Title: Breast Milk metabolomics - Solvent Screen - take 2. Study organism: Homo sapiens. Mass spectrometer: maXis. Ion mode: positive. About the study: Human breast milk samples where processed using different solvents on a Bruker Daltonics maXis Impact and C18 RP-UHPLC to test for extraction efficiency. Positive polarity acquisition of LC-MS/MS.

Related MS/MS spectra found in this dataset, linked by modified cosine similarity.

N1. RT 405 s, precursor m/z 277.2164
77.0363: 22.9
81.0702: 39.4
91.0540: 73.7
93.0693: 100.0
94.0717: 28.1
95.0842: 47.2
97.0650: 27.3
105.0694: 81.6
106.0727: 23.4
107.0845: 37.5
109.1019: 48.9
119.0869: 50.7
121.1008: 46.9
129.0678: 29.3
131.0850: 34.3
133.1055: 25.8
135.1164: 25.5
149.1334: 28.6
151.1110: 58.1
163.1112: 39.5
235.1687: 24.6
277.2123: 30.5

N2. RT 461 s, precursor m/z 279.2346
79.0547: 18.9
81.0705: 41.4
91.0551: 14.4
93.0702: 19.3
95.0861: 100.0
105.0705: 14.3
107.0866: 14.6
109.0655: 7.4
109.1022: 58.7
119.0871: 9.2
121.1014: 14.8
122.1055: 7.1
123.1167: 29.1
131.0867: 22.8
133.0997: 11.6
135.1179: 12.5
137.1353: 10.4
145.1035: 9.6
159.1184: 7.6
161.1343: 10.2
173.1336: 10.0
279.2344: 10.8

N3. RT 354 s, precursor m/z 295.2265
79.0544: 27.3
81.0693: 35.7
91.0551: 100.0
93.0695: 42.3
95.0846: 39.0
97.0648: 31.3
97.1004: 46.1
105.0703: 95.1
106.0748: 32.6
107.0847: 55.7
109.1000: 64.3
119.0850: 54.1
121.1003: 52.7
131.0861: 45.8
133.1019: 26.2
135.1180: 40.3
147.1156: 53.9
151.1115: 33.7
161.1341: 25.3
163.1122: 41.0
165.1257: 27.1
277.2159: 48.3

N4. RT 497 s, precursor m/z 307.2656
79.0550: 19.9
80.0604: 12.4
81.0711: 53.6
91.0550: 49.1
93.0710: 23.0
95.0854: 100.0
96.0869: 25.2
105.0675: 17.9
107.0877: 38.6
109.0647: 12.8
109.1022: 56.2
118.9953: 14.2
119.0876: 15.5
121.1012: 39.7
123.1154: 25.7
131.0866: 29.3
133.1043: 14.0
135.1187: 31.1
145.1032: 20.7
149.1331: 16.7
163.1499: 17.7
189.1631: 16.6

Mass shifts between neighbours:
N4 vs N2: delta m/z 28.0310, +C2H4
N3 vs N2: delta m/z 15.9919, +O
N3 vs N1: delta m/z 18.0101, +H2O

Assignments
N2: C18H30O2, [M+H]+: FA 18:3 or an isomer (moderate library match). The chain is known only by its carbons and double bonds. Compound class: fatty acid.
N4: The ion is C20H35O2+.
N3: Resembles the [M+H]+ spectrum of 6-Oxocativic acid (CC1=CC(=O)C2C(C)(C)CCCC2(C)C1CCC(C)CC(=O)O, m/z 321.2424); the precursor differs by -C2H2. (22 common, 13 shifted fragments) Ion C18H31O3+, neutral C18H30O3. Most simply C2H2 fewer, position undetermined. The formula is firmer than the structure.
N1: The ion is C18H29O2+. Likely class: Fatty Acyls.
